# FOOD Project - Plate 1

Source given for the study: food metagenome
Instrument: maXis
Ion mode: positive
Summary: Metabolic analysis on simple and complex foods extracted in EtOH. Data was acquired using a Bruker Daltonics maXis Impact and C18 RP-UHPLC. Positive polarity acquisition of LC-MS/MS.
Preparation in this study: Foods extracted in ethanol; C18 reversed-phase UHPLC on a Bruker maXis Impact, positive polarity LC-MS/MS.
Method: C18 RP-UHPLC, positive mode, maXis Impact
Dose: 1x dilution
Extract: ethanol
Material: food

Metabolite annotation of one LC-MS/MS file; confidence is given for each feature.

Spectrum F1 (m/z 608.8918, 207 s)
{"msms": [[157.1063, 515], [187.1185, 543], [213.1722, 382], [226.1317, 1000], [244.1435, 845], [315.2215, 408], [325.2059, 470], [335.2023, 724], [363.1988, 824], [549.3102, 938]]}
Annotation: Unassigned.

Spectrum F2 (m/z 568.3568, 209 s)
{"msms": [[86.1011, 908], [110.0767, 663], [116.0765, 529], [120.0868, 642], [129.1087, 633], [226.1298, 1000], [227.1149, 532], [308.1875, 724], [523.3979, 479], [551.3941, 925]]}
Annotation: No confident match or formula.

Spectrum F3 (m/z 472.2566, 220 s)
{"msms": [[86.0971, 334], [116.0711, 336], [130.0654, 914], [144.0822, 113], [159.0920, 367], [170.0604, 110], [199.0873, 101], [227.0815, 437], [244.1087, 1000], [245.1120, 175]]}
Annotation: Ion C24H34N5O5+, likely [M+H]+ of C24H33N5O5; structure open. Likely class: Polypeptides. (p = 0.98).
Annotated peaks: 244.1087 C13H14N3O2+; 227.0815 C13H11N2O2+; 199.0873 C12H11N2O+; 170.0604 C11H8NO+; 159.0920 C10H11N2+; 130.0654 C9H8N+; 116.0711 C5H10NO2+; 86.0971 C5H12N+
Structure candidates for C24H33N5O5 [M+H]+, most likely first: 0.07 CCC(C)C(NC(=O)CNC(=O)C(N)Cc1c[nH]c2ccccc12)C(=O)N1CCCC1C(=O)O (in silico); 0.06 CC(C)CC(NC(=O)CNC(=O)C(N)Cc1c[nH]c2ccccc12)C(=O)N1CCCC1C(=O)O (in silico); 0.87 something else

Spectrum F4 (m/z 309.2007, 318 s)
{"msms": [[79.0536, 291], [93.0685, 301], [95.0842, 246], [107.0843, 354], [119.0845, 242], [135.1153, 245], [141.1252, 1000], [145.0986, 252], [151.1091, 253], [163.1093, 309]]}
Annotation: Unknown.

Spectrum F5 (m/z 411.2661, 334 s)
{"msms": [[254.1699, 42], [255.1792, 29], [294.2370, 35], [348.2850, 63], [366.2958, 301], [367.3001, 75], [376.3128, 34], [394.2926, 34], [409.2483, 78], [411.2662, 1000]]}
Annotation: Unassigned.

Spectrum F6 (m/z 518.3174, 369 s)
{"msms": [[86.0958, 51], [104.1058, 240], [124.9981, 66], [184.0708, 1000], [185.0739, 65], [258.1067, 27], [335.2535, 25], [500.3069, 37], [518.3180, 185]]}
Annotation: No annotation.

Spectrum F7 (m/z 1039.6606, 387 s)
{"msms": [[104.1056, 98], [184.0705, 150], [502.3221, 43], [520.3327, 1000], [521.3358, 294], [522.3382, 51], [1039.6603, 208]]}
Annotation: Unknown.

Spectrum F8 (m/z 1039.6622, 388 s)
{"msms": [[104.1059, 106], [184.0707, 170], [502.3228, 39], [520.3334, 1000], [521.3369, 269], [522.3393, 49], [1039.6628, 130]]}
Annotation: No confident match or formula.

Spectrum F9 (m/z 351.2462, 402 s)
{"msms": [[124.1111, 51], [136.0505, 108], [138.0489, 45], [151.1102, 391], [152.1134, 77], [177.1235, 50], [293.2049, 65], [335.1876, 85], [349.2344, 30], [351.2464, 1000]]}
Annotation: No confident match or formula.

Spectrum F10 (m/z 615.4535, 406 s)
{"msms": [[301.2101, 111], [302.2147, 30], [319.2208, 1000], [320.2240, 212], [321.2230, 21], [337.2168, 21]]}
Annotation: No confident match or formula.

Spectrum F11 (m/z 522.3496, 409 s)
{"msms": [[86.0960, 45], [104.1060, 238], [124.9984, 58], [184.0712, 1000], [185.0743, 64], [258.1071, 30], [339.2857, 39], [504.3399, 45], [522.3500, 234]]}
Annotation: No annotation.

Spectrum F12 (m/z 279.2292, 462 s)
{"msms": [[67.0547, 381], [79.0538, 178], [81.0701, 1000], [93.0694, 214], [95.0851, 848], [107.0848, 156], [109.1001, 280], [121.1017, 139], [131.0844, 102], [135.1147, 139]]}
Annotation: The ion is C18H31O2+. Likely class: Fatty Acyls. (p = 1.00).
Annotated peaks: 131.0844 C10H11+; 121.1017 C9H13+; 109.1001 C8H13+; 107.0848 C8H11+; 95.0851 C7H11+; 93.0694 C7H9+; 81.0701 C6H9+; 79.0538 C6H7+; 67.0547 C5H7+
